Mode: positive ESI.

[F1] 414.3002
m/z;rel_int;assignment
76.0396;100;C2H6NO2+
81.0692;27;C6H9+
93.0689;16;C7H9+
95.0851;20;C7H11+
100.1116;16;C6H14N+
119.0850;30;C9H11+
125.0952;19;C8H13O+
135.1165;22;C10H15+
145.1027;19;
149.1317;27;C11H17+
158.0794;30;
163.1099;26;
175.1491;29;
201.1632;44;C15H21+
321.2535;35;
332.2184;22;
339.2662;47;C24H35O+ loss of C2H5NO2
414.2973;89;C26H40NO3+ precursor
Result: Ion formula C26H40NO3+; adduct and structure open.

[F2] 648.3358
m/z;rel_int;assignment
454.2923;1;
472.3017;29;C26H43NNaO5+
473.3046;3;
502.7082;1;
580.6992;1;
648.3337;100;C32H51NNaO11+ precursor
Result: Ion C32H51NNaO11+, likely [M+Na]+ of C32H51NO11; structure open.
Chance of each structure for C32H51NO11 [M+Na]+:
- Glycochenodeoxycholic acid 3-glucuronide, CC(CCC(=O)NCC(=O)O)C1CCC2C3C(O)CC4CC(OC5OC(C(=O)O)C(O)C(O)C5O)CCC4(C)C3CCC12C (14%)
- CC(CCC(=O)NCC(=O)O)C1CCC2C3CCC4CC(OC5OC(C(=O)O)C(O)C(O)C5O)CCC4(C)C3CC(O)C12C (in silico) (10%)
- none of these (76%)

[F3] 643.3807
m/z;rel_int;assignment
339.2671;3;
414.2992;100;C26H40NO3+
415.3019;15;
432.3096;77;C26H42NO4+
433.3094;6;C30H41O2+
450.3227;10;C29H42N2O2+•
590.3328;9;C32H48NO9+ loss of 2 H2O + NH3
608.3386;4;
Result: Ion C32H55N2O11+, likely [M+NH4]+ of C32H51NO11; structure open.
Chance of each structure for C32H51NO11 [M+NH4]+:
- Glycochenodeoxycholic acid 3-glucuronide, CC(CCC(=O)NCC(=O)O)C1CCC2C3C(O)CC4CC(OC5OC(C(=O)O)C(O)C(O)C5O)CCC4(C)C3CCC12C (50%)
- CC(CCC(=O)NCC(=O)O)C1CCC2C3CCC4CC(OC5OC(C(=O)O)C(O)C(O)C5O)CCC4(C)C3CC(O)C12C (in silico) (3%)
- none of these (47%)

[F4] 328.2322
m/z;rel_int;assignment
55.0545;30;C4H7+
57.0710;32;
67.0539;56;C5H7+
69.0695;56;C5H9+
81.0701;69;C6H9+
83.0856;36;C6H11+
85.0094;42;
87.0267;29;C4H7S+
93.0697;81;C7H9+
95.0855;100;C7H11+
98.9846;29;
107.0859;32;C8H11+
109.1013;47;C8H13+
121.1008;76;C9H13+
157.1039;42;C9H17S+
171.1185;33;
191.1791;53;C14H23+
311.2004;50;
Result: Ion formula C18H34NO2S+; adduct and structure open.

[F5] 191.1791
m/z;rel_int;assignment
41.0386;33;C3H5+
43.0548;52;C3H7+
55.0546;47;C4H7+
67.0548;20;C5H7+
69.0696;32;C5H9+
77.0386;24;C6H5+
79.0547;56;C6H7+
83.0857;21;C6H11+
91.0546;100;C7H7+
93.0700;82;C7H9+ loss of C7H14
95.0861;19;C7H11+ loss of C7H12
105.0696;48;C8H9+ loss of C6H14
107.0851;82;C8H11+ loss of C6H12
109.1007;13;C8H13+ loss of C6H10
119.0858;49;C9H11+ loss of C5H12
121.1014;26;C9H13+ loss of C5H10
133.1013;17;C10H13+ loss of C4H10
135.1173;78;C10H15+ loss of C4H8
Result: Ion formula C14H23+; adduct and structure open.

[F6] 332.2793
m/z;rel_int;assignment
43.0184;13;C2H3O+
43.0549;9;C3H7+
57.0701;10;C4H9+
59.0496;9;C3H7O+
69.0704;13;C5H9+
83.0857;20;C6H11+
93.0702;11;C7H9+
95.0854;44;C7H11+
97.0645;11;C6H9O+
97.1009;6;C7H13+
107.0851;28;C8H11+
109.1015;35;C8H13+
121.1005;29;C9H13+
125.0967;11;C8H13O+
135.1165;100;C10H15+
153.1272;32;C10H17O+
191.1781;15;
209.1883;8;
Result: Ion C18H38NO4+, likely [M+NH4]+ of C18H34O4; structure open.
Chance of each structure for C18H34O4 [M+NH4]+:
- CC(C)CC(C)(C#CC(C)(CC(C)C)OCCO)OCCO (29%)
- none of these (71%)

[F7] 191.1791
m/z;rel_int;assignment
41.0390;16;C3H5+
43.0545;44;C3H7+
55.0543;54;C4H7+
57.0696;15;C4H9+
69.0700;39;C5H9+
77.0385;38;C6H5+
79.0543;34;C6H7+
83.0856;15;C6H11+
91.0543;100;C7H7+
93.0699;73;C7H9+ loss of C7H14
95.0852;15;C7H11+ loss of C7H12
105.0697;54;C8H9+ loss of C6H14
107.0854;94;C8H11+ loss of C6H12
119.0852;55;C9H11+ loss of C5H12
120.0929;19;C9H12+•
121.1009;32;C9H13+ loss of C5H10
133.1004;30;C10H13+ loss of C4H10
135.1167;94;C10H15+ loss of C4H8
Result: Ion formula C14H23+; adduct and structure open. Co-elutes with F6, which gives this ion as a fragment: possibly formed in the source.

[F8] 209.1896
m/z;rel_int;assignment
43.0183;87;C2H3O+
43.0548;51;C3H7+
55.0546;42;C4H7+
57.0705;100;C4H9+
59.0496;61;C3H7O+
69.0700;66;C5H9+
83.0856;62;C6H11+
93.0702;30;C7H9+
95.0857;82;C7H11+
97.0650;33;C6H9O+
107.0852;75;C8H11+
109.1022;34;
111.0797;32;C7H11O+ loss of C7H14
121.1012;37;C9H13+ loss of C5H12O
125.0963;68;C8H13O+ loss of C6H12
135.1167;57;C10H15+ loss of C4H10O
153.1267;71;C10H17O+ loss of C4H8
209.1897;56;C14H25O+ precursor
Result: Ion formula C14H25O+; adduct and structure open.
Chance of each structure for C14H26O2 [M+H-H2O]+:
- 2,4,7,9-Tetramethyl-5-decyne-4,7-diol, CC(C)CC(C)(O)C#CC(C)(O)CC(C)C (22%)
- none of these (78%)

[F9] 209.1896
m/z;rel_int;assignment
43.0183;100;C2H3O+
43.0549;44;C3H7+
55.0545;53;C4H7+
57.0702;72;C4H9+
59.0493;49;C3H7O+
71.0867;22;
81.0704;24;C6H9+
83.0854;24;C6H11+
93.0701;34;C7H9+
95.0855;83;C7H11+
107.0857;54;C8H11+
109.1010;22;C8H13+
111.0813;32;
121.1008;28;C9H13+ loss of C5H12O
125.0961;66;C8H13O+ loss of C6H12
135.1160;42;C10H15+ loss of C4H10O
153.1266;56;C10H17O+ loss of C4H8
209.1891;42;C14H25O+ precursor
Result: Ion formula C14H25O+; adduct and structure open.

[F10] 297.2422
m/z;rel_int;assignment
43.0550;32;C3H7+
45.0340;100;C2H5O+
55.0543;18;C4H7+
57.0703;13;C4H9+
69.0702;15;C5H9+
81.0708;19;
83.0850;29;C6H11+
85.1023;16;
93.0704;26;C7H9+
95.0858;23;C7H11+
107.0852;54;C8H11+
109.1019;33;C8H13+
121.1015;28;C9H13+
135.1163;97;C10H15+
149.1330;22;C11H17+
153.1271;33;C10H17O+
167.1411;13;
209.1891;26;C14H25O+ loss of C4H8O2
Result: Ion formula C18H33O3+; adduct and structure open.

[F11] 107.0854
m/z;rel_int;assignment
45.0332;5;
62.9815;6;
65.0384;30;C5H5+ loss of C3H6
67.0550;4;
77.0392;14;C6H5+ loss of C2H6
79.0545;17;C6H7+ loss of C2H4
91.0541;100;C7H7+ loss of CH4
105.0689;13;
107.0846;6;C8H11+ precursor
Result: Ion formula C8H11+; adduct and structure open.

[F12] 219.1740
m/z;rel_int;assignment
41.0386;5;C3H5+
57.0704;100;C4H9+
67.0555;3;
91.0540;7;C7H7+
105.0688;5;C8H9+
119.0847;5;C9H11+
129.0216;5;
135.0798;5;C9H11O+ loss of C6H12
135.1173;3;
161.1312;8;C12H17+ loss of C3H6O
163.1107;15;C11H15O+ loss of C4H8
177.1260;5;C12H17O+ loss of C3H6
203.1430;17;C14H19O+ loss of CH4
219.1730;82;C15H23O+ precursor
Result: Ion formula C15H23O+; adduct and structure open.
Chance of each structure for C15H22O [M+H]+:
- C=C1C=C(C(C)(C)C)C(=O)C(C(C)(C)C)=C1 (17%)
- 3,5-Di-tert-butylbenzaldehyde, CC(C)(C)c1cc(C=O)cc(C(C)(C)C)c1 (5%)
- none of these (78%)

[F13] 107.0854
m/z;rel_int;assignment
45.0342;8;
62.9825;4;
65.0388;39;C5H5+ loss of C3H6
77.0386;16;C6H5+ loss of C2H6
79.0536;12;C6H7+ loss of C2H4
91.0542;100;C7H7+ loss of CH4
105.0694;13;
Result: Ion formula C8H11+; adduct and structure open.

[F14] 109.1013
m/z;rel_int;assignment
41.0395;37;C3H5+ loss of C5H8
43.0548;14;C3H7+ loss of C5H6
46.9875;13;
53.0378;6;C4H5+ loss of C4H8
55.0544;53;C4H7+ loss of C4H6
65.0384;8;C5H5+ loss of C3H8
67.0543;100;C5H7+ loss of C3H6
69.0703;16;C5H9+ loss of C3H4
76.9978;11;
77.0375;3;
79.0544;29;C6H7+ loss of C2H6
80.0607;7;
80.9408;6;
81.0317;6;
81.0702;27;C6H9+ loss of C2H4
92.0492;15;
93.0574;11;
109.1022;5;C8H13+ precursor
Result: Ion formula C8H13+; adduct and structure open.

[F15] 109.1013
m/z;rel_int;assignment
41.0389;64;C3H5+ loss of C5H8
43.0187;13;
43.0549;47;C3H7+ loss of C5H6
55.0547;36;C4H7+ loss of C4H6
62.9824;4;
65.0392;23;C5H5+ loss of C3H8
66.0457;4;
67.0546;100;C5H7+ loss of C3H6
69.0693;10;C5H9+ loss of C3H4
77.0384;13;
79.0538;18;C6H7+ loss of C2H6
80.0622;15;
81.0334;4;
81.0695;58;C6H9+ loss of C2H4
82.0659;8;
92.0478;9;
94.0415;14;
109.0994;13;
Result: Ion formula C8H13+; adduct and structure open.

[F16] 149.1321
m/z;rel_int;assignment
41.0391;49;C3H5+
43.0545;43;C3H7+
55.0539;28;C4H7+ loss of C7H10
56.9432;24;
65.0390;100;C5H5+ loss of C6H12
77.0386;46;C6H5+ loss of C5H12
79.0541;51;C6H7+ loss of C5H10
91.0536;84;C7H7+ loss of C4H10
93.0327;24;
93.0694;47;C7H9+ loss of C4H8
105.0698;56;C8H9+ loss of C3H8
106.0717;31;
107.0857;49;C8H11+ loss of C3H6
108.0902;18;
119.0853;69;C9H11+ loss of C2H6
121.0274;29;
121.1005;62;C9H13+ loss of C2H4
149.1319;38;C11H17+ precursor
Result: Ion formula C11H17+; adduct and structure open.

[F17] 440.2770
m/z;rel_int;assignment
71.0861;4;
104.1073;93;C5H14NO+
184.0727;100;C5H15NO4P+
257.2077;4;
422.2656;17;C20H41NO6P+ loss of H2O
440.2764;39;C20H43NO7P+ precursor
Result: Lipid: LPC 12:0 (C20H42NO7P, [M+H]+).

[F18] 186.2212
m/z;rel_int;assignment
41.0387;16;C3H5+
51.9386;3;
54.9374;4;
57.0702;56;C4H9+
74.0964;13;C4H12N+
84.9590;2;
84.9924;2;
110.9051;3;
113.9680;4;
128.1432;6;C8H18N+ loss of C4H10
130.1590;47;C8H20N+ loss of C4H8
154.9570;3;
186.2207;100;C12H28N+ precursor
Result: Ion formula C12H28N+; adduct and structure open.

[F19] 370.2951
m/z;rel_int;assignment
60.0811;17;C3H10N+
85.0284;100;C4H5O2+
86.0316;4;
191.1804;4;
209.1899;5;C14H25O+
311.2207;8;C18H31O4+ loss of C3H9N
370.2928;47;C21H40NO4+ precursor
Result: Lipid: CAR 14:1 (C21H39NO4, [M+H]+).

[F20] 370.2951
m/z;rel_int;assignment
60.0813;13;C3H10N+
85.0285;100;C4H5O2+
144.1010;3;
191.1786;9;C14H23+
209.1871;4;
311.2194;5;
370.2947;63;C21H40NO4+ precursor
Result: [M+H]+ of CAR 14:1, C21H39NO4 (rule-based lipid annotation).

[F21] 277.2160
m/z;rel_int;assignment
43.0544;51;C3H7+
55.0553;19;
57.0334;30;C3H5O+
57.0696;39;C4H9+
67.0546;56;C5H7+
79.0541;60;C6H7+
81.0697;65;C6H9+
93.0700;100;C7H9+
95.0857;78;C7H11+
107.0857;67;C8H11+
119.0858;34;C9H11+
121.0994;63;
133.1008;27;C10H13+
135.1161;61;C10H15+
149.0950;20;C10H13O+
149.1319;52;C11H17+
187.1482;18;C14H19+ loss of C4H10O2
277.2157;30;C18H29O2+ precursor
Result: Ion formula C18H29O2+; adduct and structure open.

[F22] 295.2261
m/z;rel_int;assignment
43.0181;28;
43.0543;49;
55.0547;23;C4H7+
57.0330;46;C3H5O+
67.0546;79;C5H7+
71.0495;85;C4H7O+
81.0704;53;C6H9+
91.0534;28;C7H7+
93.0700;59;C7H9+
95.0856;100;C7H11+
105.0709;29;
107.0854;39;C8H11+
109.1015;43;C8H13+
113.0977;25;
121.1006;57;C9H13+
135.1167;27;C10H15+
187.1450;24;
277.2151;28;C18H29O2+ loss of H2O
Result: Level 3: C18H30O3 | [M+H]+ | FA 18:3;O or isomer.

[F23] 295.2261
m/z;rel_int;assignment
43.0546;73;C3H7+
57.0345;50;
57.0693;33;C4H9+
67.0543;52;C5H7+
69.0696;69;C5H9+
71.0493;100;C4H7O+
79.0551;30;
81.0699;72;C6H9+
93.0699;77;C7H9+
95.0858;48;C7H11+
97.1010;29;C7H13+
105.0697;48;C8H9+
107.0850;45;C8H11+
121.1010;32;C9H13+
133.0993;31;
149.1307;39;
165.1251;36;
173.1304;32;
Result: Ion formula C18H31O3+; adduct and structure open.

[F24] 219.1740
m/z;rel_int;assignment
41.0395;8;
57.0702;100;C4H9+
57.9357;3;
79.0554;4;
84.9955;9;
91.0534;4;
119.0851;6;C9H11+
128.8721;4;
129.0222;3;
135.0797;3;
137.0987;3;
163.1119;9;C11H15O+ loss of C4H8
177.1264;4;
186.1379;4;
201.1228;5;
203.1425;10;C14H19O+ loss of CH4
219.1738;75;C15H23O+ precursor
Result: Ion formula C15H23O+; adduct and structure open.
Chance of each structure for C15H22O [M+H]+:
- C=C1C=C(C(C)(C)C)C(=O)C(C(C)(C)C)=C1 (17%)
- 3,5-Di-tert-butylbenzaldehyde, CC(C)(C)c1cc(C=O)cc(C(C)(C)C)c1 (5%)
- none of these (78%)

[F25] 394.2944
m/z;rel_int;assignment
55.0545;5;C4H7+
60.0815;23;C3H10N+
67.0548;3;
69.0691;4;C5H9+
81.0699;6;C6H9+
83.0847;3;
85.0284;80;C4H5O2+
93.0700;9;C7H9+
95.0852;9;C7H11+
97.1002;3;
107.0851;4;C8H11+
109.1009;9;C8H13+
121.1018;9;C9H13+
122.1043;3;
135.1155;3;
144.1020;5;C7H14NO2+
191.1772;7;
394.2936;100;C23H40NO4+ precursor
Result: Ion formula C23H40NO4+; adduct and structure open. Likely class: Fatty Acyls.

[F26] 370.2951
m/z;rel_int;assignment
57.0698;7;C4H9+
60.0813;20;C3H10N+
71.0854;7;C5H11+
85.0283;100;C4H5O2+
109.1019;8;C8H13+
144.1005;4;
177.1626;4;C13H21+
191.1808;3;
209.1877;4;
278.8277;3;
293.0688;3;
311.2194;16;
324.2225;3;
370.2932;64;C21H40NO4+ precursor
Result: CAR 14:1, C21H39NO4, [M+H]+; acylcarnitine by its class-specific fragments.

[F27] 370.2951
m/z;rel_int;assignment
57.0695;5;C4H9+
60.0812;16;C3H10N+
85.0283;100;C4H5O2+
97.1005;4;C7H13+
121.1001;3;
123.1156;4;C9H15+
144.0996;4;
191.1769;5;
223.1288;4;
291.8503;3;
311.2217;13;C18H31O4+ loss of C3H9N
370.2932;71;C21H40NO4+ precursor
Result: acylcarnitine; CAR 14:1; C21H39NO4; [M+H]+.

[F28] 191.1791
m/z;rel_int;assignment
41.0386;53;C3H5+
43.0548;26;C3H7+
55.0545;59;C4H7+
57.0697;32;C4H9+
69.0693;21;C5H9+
77.0386;46;C6H5+
79.0546;60;C6H7+
81.0696;15;C6H9+
83.0856;38;C6H11+
91.0543;91;C7H7+
93.0694;99;C7H9+ loss of C7H14
105.0691;55;C8H9+ loss of C6H14
107.0860;100;C8H11+ loss of C6H12
119.0851;77;C9H11+ loss of C5H12
120.0932;19;C9H12+•
121.1012;29;C9H13+ loss of C5H10
133.0994;23;
135.1160;95;C10H15+ loss of C4H8
Result: Ion formula C14H23+; adduct and structure open.

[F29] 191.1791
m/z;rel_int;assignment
41.0392;26;C3H5+
43.0547;66;C3H7+
55.0540;53;C4H7+
69.0694;18;C5H9+
77.0383;31;C6H5+
79.0541;22;C6H7+
83.0850;26;C6H11+
91.0541;62;C7H7+
93.0699;56;C7H9+ loss of C7H14
95.0853;14;C7H11+ loss of C7H12
105.0696;37;C8H9+ loss of C6H14
107.0856;76;C8H11+ loss of C6H12
119.0844;54;C9H11+ loss of C5H12
120.0940;26;C9H12+•
121.1013;42;C9H13+ loss of C5H10
133.1008;23;C10H13+ loss of C4H10
135.1162;100;C10H15+ loss of C4H8
149.1304;13;
Result: Ion formula C14H23+; adduct and structure open.

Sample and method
Species: Homo sapiens
Acquired on: 6545 Q-TOF LC/MS
Data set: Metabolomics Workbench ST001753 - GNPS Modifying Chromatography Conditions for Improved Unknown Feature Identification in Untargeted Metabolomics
Keywords: GNPS
Accession: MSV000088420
